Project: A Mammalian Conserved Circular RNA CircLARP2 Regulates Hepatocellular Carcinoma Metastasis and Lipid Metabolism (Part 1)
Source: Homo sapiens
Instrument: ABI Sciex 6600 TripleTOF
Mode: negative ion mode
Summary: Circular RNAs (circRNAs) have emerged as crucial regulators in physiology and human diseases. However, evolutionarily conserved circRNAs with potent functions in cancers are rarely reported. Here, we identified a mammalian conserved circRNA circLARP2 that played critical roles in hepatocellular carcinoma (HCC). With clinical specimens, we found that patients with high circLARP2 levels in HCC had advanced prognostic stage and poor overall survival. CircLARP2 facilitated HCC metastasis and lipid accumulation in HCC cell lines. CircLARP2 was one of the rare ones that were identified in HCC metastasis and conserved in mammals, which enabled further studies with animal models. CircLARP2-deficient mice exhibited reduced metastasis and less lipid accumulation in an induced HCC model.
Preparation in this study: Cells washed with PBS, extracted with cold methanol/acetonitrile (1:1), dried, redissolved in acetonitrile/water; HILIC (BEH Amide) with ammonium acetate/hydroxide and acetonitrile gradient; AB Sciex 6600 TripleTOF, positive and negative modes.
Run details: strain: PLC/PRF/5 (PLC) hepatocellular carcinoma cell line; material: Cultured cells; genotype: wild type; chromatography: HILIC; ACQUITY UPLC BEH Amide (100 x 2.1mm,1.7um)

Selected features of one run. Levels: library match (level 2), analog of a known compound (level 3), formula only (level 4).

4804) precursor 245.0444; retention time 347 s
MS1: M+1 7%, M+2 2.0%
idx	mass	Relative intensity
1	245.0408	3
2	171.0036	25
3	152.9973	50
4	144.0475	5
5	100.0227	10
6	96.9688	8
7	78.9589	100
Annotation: Composition C6H14O8P-; not identified further.
Peaks: 78.9589 O3P- | 96.9688 H2O4P- | 152.9973 C3H6O5P- (loss of C3H8O3) | 245.0408 C6H14O8P- precursor

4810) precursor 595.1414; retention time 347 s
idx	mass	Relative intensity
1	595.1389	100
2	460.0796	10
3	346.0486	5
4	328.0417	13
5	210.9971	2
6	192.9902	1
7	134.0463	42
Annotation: C20H24N10O10P-; most likely C20H25N10O10P as [M-H]-. No structure assigned. Class: Purine nucleotides.
Ranked candidates for C20H25N10O10P [M-H]-: Nc1ncnc2c1ncn2C1OC(COP(=O)(O)OC2C(CO)OC(n3cnc4c(N)ncnc43)C2O)C(O)C1O: 43% | Nc1ncnc2c1ncn2C1OC(COP(=O)(O)OC2C(O)C(CO)OC2n2cnc3c(N)ncnc32)C(O)C1O: 10% | COC1OC(n2cnc3c(N)ncnc32)C(O)C1OP(=O)(O)OCC1OC(n2cnc3c(N)ncnc32)C(O)C1O: 9% | Nc1ncnc2c1ncn2C1OC(CO)C(OP(=O)(O)OC2C(CO)OC(n3cnc4c(N)ncnc43)C2O)C1O: 6% | Nc1ncnc2c1ncn2C1OC(COP(=O)(O)OCC2OC(n3cnc4c(N)ncnc43)C(O)C2O)C(O)C1O: 4% | none of these: 28%

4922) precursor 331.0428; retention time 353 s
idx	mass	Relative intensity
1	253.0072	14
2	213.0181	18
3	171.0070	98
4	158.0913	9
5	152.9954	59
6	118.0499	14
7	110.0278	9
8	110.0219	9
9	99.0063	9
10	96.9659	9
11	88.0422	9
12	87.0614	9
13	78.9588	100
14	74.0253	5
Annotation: C9H16O11P-; most likely C9H17O11P as [M-H]-. No structure assigned.
Peaks: 78.9588 O3P- | 152.9954 C3H6O5P- | 171.0070 C3H8O6P- | 213.0181 C5H10O7P-

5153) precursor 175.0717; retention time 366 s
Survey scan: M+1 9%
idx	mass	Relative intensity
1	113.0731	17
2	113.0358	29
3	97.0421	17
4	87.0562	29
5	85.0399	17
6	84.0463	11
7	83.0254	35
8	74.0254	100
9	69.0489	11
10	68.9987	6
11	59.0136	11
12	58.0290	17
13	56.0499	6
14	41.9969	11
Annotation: Composition C6H11N2O4-; not identified further. Class: Carboxylic acids and derivatives.
Peaks: 41.9969 CNO- | 56.0499 C3H6N- | 58.0290 C2H4NO- | 59.0136 C2H3O2- | 68.9987 C3HO2- | 74.0254 C2H4NO2- | 83.0254 C3H3N2O- (loss of C3H8O3) | 84.0463 C4H6NO- (loss of C2H5NO3) | 85.0399 C3H5N2O- (loss of C3H6O3) | 87.0562 C3H7N2O- (loss of C3H4O3) | 97.0421 C4H5N2O- (loss of C2H6O3) | 113.0358 C4H5N2O2- (loss of C2H6O2) | 113.0731 C5H9N2O- (loss of CH2O3)

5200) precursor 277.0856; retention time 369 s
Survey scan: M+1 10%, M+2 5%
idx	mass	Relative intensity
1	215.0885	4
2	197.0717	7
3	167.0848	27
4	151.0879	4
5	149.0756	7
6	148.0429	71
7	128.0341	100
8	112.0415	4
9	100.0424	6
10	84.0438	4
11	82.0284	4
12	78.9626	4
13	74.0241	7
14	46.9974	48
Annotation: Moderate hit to gamma-Glutamylmethionine, CSCCC(N=C(O)CCC(N)C(=O)O)C(=O)O; C10H18N2O5S as [M-H]-. The formula is firmer than the structure. (Carboxylic acids and derivatives).
Peaks: 82.0284 C4H4NO- | 112.0415 C5H6NO2- | 128.0341 C5H6NO3- | 148.0429 C5H10NO2S- | 149.0756 C5H13N2OS- | 151.0879 C8H11N2O-

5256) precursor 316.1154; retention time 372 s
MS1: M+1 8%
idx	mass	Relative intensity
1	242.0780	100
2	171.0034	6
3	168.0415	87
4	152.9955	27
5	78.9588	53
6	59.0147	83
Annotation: C8H20NO6P, seen as [M+CH3COO]-; assigned to Glycero-3-phosphocholine, C[N+](C)(C)CCOP(=O)([O-])OCC(O)CO. Class: Glycerophospholipids.
Peaks: 59.0147 C2H3O2- | 78.9588 O3P- metaphosphate | 152.9955 C3H6O5P- glycerophosphate minus water | 168.0415 C4H11NO4P- | 242.0780 C7H17NO6P- (*[N+](C)(C)CCOP(=O)([O-])OCC(O)CO)
Ranked candidates for C8H20NO6P [M+CH3COO]-: Glycero-3-phosphocholine, C[N+](C)(C)CCOP(=O)([O-])OCC(O)CO: 99% | none of these: 1%

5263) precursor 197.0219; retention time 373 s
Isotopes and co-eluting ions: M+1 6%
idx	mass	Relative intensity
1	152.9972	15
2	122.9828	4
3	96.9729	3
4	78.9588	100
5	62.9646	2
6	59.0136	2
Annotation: C5H10O6P-; most likely C5H11O6P as [M-H]-. No structure assigned. Class: Glycerophospholipids.
Peaks: 78.9588 O3P- | 152.9972 C3H6O5P- (loss of C2H4O)
Ranked candidates for C5H11O6P [M-H]-: C=COP(=O)(O)OCC(O)CO (in silico): 7% | (3-ethenoxy-2-hydroxypropyl) dihydrogen phosphate, C=COCC(O)COP(=O)(O)O: 4% | none of these: 89%

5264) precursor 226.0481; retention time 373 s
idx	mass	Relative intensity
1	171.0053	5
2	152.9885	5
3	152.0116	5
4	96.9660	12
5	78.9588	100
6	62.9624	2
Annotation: C6H13NO6P-; most likely C6H14NO6P as [M-H]-. No structure assigned. Class: Glycerophospholipids.
Peaks: 78.9588 O3P- | 152.0116 C3H7NO4P- (loss of C3H6O2) | 171.0053 C3H8O6P- (loss of C3H5N)

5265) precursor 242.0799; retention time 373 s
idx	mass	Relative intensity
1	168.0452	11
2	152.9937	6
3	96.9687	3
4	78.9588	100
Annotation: Composition C7H17NO6P-; not identified further.
Peaks: 78.9588 O3P-

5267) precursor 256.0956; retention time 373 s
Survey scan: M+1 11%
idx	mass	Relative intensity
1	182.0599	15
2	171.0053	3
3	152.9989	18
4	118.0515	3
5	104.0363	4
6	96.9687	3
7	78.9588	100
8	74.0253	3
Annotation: Composition C8H19NO6P-; not identified further. Class: Glycerophospholipids.
Peaks: 78.9588 O3P- | 104.0363 C3H6NO3- | 182.0599 C5H13NO4P- (loss of C3H6O2)

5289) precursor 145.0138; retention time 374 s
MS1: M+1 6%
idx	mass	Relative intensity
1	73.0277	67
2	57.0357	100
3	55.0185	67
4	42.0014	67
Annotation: C5H5O5-; most likely C5H6O5 as [M-H]-. No structure assigned.
Peaks: 55.0185 C3H3O- (loss of C2H2O4) | 57.0357 C3H5O- (loss of C2O4)
Ranked candidates for C5H6O5 [M-H]-: Alpha-ketoglutaric acid, O=C(O)CCC(=O)C(=O)O: 48% | 2-methyl-3-oxosuccinic acid, CC(C(=O)O)C(=O)C(=O)O: 8% | none of these: 44%

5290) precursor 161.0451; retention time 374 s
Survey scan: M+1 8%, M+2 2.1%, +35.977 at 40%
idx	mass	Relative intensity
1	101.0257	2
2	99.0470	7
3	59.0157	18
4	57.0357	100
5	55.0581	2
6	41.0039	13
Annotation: Composition C6H9O5-; not identified further. May be an in-source fragment.
Peaks: 41.0039 C2HO- | 57.0357 C3H5O-

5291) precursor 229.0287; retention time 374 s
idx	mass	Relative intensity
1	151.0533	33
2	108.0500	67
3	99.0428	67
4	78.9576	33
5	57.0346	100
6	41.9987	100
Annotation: Composition C8H9N2O4S-; not identified further. Another ion of the same compound would help confirm this.
Peaks: 41.9987 CNO- | 57.0346 C3H5O-

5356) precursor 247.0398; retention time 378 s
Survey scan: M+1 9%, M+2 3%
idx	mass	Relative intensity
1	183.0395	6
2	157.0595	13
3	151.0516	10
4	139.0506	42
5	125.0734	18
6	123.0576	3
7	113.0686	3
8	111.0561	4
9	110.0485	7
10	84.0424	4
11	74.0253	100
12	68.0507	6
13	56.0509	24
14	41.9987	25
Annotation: C8H11N2O5S-; most likely C8H12N2O5S as [M-H]-. No structure assigned. Class: Carboxylic acids and derivatives.
Peaks: 41.9987 CNO- | 56.0509 C3H6N- | 68.0507 C4H6N- | 74.0253 C2H4NO2- | 125.0734 C6H9N2O- | 139.0506 C6H7N2O2- | 151.0516 C7H7N2O2- (loss of CH4O3S) | 183.0395 C7H7N2O4- (loss of CH4OS)

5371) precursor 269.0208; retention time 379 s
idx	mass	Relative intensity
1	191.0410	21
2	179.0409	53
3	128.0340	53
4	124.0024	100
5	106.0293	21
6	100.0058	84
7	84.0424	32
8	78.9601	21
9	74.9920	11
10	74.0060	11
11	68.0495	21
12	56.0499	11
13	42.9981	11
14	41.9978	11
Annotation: C8H10N2NaO5S-; most likely C8H12N2O5S as [M+Na-2H]-. No structure assigned. Class: Carboxylic acids and derivatives. Another ion of the same compound would help confirm this.
Peaks: 41.9978 CNO- | 56.0499 C3H6N- | 74.0060 C2H4NS- | 74.9920 C2H3OS- | 84.0424 C2H7NNaO- | 106.0293 C6H4NO-

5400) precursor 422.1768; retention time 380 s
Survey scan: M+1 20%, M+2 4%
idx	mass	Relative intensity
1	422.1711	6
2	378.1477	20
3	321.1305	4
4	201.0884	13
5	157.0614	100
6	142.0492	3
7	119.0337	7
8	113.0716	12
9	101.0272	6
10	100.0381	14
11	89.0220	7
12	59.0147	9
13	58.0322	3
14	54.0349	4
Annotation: C16H28N3O10-; most likely C16H29N3O10 as [M-H]-. No structure assigned. Class: Organooxygen compounds.
Peaks: 54.0349 C3H4N- | 59.0147 C2H3O2- | 113.0716 C5H9N2O- | 157.0614 C6H9N2O3- | 201.0884 C8H13N2O4-
Ranked candidates for C16H29N3O10 [M-H]-: CC(=O)NC1C(OC(C)C(N)C(=O)NC(C(=O)O)C(C)O)OC(CO)C(O)C1O (in silico): 16% | CC(=O)NC1C(OC(C)C(NC(=O)C(N)C(C)O)C(=O)O)OC(CO)C(O)C1O (in silico): 5% | none of these: 79%

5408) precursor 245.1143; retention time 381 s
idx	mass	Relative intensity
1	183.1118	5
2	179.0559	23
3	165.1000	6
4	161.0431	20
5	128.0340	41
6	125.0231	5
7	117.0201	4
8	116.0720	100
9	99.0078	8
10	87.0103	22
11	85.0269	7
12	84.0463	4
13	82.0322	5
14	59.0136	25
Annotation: Composition C10H17N2O5-; not identified further. Class: Carboxylic acids and derivatives.
Peaks: 59.0136 C2H3O2- | 87.0103 C3H3O3- | 99.0078 C4H3O3- | 116.0720 C5H10NO2- | 117.0201 C4H5O4- | 125.0231 C6H5O3- | 128.0340 C5H6NO3-

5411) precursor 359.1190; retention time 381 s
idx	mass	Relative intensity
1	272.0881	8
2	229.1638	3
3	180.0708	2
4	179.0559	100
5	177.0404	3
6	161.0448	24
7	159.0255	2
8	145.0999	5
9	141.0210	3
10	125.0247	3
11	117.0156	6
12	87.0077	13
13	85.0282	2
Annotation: Composition C12H23O12-; not identified further. Class: Organooxygen compounds.
Peaks: 87.0077 C3H3O3- | 161.0448 C6H9O5- | 179.0559 C6H11O6-

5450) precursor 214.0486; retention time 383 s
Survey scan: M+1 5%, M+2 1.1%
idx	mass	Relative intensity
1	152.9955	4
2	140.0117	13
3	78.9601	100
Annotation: Composition C5H13NO6P-; not identified further. Class: Glycerophospholipids.
Peaks: 78.9601 O3P- | 140.0117 C2H7NO4P- (loss of C3H6O2)

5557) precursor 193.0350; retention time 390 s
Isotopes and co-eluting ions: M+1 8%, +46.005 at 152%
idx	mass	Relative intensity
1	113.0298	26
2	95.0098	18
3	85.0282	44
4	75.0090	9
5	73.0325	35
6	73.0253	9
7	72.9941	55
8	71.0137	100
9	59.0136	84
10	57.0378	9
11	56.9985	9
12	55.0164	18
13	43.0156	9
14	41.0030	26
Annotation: Composition C6H9O7-; not identified further. Class: Organooxygen compounds.
Peaks: 41.0030 C2HO- | 56.9985 C2HO2- | 59.0136 C2H3O2- | 71.0137 C3H3O2- | 72.9941 C2HO3- | 75.0090 C2H3O3- | 85.0282 C4H5O2-
